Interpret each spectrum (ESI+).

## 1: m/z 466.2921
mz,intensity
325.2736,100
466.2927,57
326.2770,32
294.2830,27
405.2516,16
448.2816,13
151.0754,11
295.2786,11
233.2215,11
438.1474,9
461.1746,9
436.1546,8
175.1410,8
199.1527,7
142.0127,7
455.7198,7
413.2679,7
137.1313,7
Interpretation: Fragments are those of a lysophosphatidylethanolamine. Mass fits LPE 17:1, C22H44NO7P, as [M+H]+. tR 344 s.
Peak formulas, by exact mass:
  137.1313: C10H17+
  142.0127: C5H4NO4+
  151.0754: C9H11O2+
  325.2736: C20H37O3+
  448.2816: C22H43NO6P+ (H2O lost)
  466.2927: precursor

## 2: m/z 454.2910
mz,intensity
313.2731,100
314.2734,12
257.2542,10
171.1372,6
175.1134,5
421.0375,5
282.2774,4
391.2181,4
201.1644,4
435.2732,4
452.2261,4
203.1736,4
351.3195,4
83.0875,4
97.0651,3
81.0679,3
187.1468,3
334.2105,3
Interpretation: Fragments are those of a lysophosphatidylethanolamine. Mass fits LPE 16:0, C21H44NO7P, as [M+H]+. tR 344 s.
Peak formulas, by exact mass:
  171.1372: C10H19O2+
  201.1644: C15H21+
  282.2774: C18H36NO+
  313.2731: C19H37O3+

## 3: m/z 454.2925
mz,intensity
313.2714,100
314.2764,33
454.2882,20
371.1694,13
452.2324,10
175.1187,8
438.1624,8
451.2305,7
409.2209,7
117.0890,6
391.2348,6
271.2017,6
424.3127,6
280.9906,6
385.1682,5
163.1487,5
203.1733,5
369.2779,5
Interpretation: LPE 16:0, C21H44NO7P, [M+H]+; lysophosphatidylethanolamine by its class-specific fragments. tR 345 s.
Peak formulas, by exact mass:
  163.1487: C12H19+
  313.2714: C19H37O3+
  454.2882: precursor

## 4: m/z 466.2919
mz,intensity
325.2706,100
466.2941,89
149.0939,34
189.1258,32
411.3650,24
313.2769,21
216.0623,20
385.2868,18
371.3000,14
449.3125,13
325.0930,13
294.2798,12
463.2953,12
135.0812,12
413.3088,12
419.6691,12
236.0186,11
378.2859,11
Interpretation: lysophosphatidylethanolamine; LPE 17:1; C22H44NO7P; [M+H]+. tR 345 s.
Peak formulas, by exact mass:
  135.0812: C9H11O+
  189.1258: C13H17O+
  216.0623: C5H15NO6P+
  294.2798: C19H36NO+
  466.2941: precursor

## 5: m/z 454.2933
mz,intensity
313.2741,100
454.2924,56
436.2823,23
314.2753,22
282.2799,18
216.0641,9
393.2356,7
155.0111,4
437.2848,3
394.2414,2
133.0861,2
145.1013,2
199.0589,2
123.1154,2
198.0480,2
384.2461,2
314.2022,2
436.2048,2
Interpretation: Level 3: LPE 16:0 | C21H44NO7P | [M+H]+. tR 348 s.
Peak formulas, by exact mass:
  282.2799: C18H36NO+
  313.2741: C19H37O3+
  436.2823: C21H43NO6P+ (H2O lost)
  454.2924: precursor

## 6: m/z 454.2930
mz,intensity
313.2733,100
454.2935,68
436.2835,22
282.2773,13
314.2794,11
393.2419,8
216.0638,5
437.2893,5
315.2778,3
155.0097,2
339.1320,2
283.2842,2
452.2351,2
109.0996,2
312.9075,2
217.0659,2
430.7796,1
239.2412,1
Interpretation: [M+H]+ of LPE 16:0, C21H44NO7P (rule-based lipid annotation). tR 349 s.
Peak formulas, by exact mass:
  282.2773: C18H36NO+
  313.2733: C19H37O3+
  436.2835: C21H43NO6P+ (H2O lost)
  454.2935: precursor

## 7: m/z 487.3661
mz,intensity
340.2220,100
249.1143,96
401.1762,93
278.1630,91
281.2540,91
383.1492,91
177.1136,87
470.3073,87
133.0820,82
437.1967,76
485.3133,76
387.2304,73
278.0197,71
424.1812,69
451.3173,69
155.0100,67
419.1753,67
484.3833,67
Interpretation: Unassigned. tR 350 s.

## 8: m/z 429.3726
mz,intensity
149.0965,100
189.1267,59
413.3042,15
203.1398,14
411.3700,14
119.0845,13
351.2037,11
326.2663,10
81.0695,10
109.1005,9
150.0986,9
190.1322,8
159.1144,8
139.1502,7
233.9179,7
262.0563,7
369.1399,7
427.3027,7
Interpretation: Composition C29H49O2+; not identified further. Confidence 0.95. tR 351 s.
Peak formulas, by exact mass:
  81.0695: C6H9+
  109.1005: C8H13+
  119.0845: C9H11+
  149.0965: C10H13O+
  189.1267: C13H17O+

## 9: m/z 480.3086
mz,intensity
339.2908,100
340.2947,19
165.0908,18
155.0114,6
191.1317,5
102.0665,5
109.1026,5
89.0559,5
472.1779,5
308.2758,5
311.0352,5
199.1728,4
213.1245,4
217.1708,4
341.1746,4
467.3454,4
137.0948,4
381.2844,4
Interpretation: [M+H]+ of LPE 18:1, C23H46NO7P (rule-based lipid annotation). The chain is known only by its carbons and double bonds. tR 352 s.
Peak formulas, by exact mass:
  137.0948: C9H13O+
  165.0908: C10H13O2+
  213.1245: C8H22O4P+
  339.2908: C21H39O3+

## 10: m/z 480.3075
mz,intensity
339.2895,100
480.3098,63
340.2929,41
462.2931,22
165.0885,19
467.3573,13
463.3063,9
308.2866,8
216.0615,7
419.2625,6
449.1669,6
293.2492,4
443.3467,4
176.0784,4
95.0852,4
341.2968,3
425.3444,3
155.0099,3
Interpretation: Fragments are those of a lysophosphatidylethanolamine. Mass fits LPE 18:1, C23H46NO7P, as [M+H]+. tR 356 s.
Peak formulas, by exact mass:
  216.0615: C5H15NO6P+
  339.2895: C21H39O3+
  480.3098: precursor

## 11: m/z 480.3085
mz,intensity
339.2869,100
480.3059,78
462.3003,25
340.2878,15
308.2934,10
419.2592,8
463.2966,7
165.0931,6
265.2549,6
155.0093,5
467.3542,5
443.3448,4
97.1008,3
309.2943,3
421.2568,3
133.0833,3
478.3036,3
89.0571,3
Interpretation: LPE 18:1, C23H46NO7P, [M+H]+; lysophosphatidylethanolamine by its class-specific fragments. tR 357 s.
Peak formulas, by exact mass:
  155.0093: C3H8O5P+
  308.2934: C20H38NO+
  339.2869: C21H39O3+
  480.3059: precursor

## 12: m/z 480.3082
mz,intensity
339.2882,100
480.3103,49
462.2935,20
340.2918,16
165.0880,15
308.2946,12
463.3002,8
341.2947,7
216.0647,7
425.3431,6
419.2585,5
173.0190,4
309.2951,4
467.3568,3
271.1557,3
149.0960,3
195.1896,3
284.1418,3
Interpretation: Level 3: LPE 18:1 | C23H46NO7P | [M+H]+. tR 358 s.
Peak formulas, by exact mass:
  308.2946: C20H38NO+
  339.2882: C21H39O3+
  480.3103: precursor

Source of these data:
Source: Homo sapiens
Mass spectrometer: maXis
Preparation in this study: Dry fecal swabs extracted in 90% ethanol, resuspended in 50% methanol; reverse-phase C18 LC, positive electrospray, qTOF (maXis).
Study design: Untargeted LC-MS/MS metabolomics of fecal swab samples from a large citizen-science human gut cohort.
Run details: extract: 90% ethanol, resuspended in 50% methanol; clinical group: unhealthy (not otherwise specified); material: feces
Data set: AmericanGut3K dataset
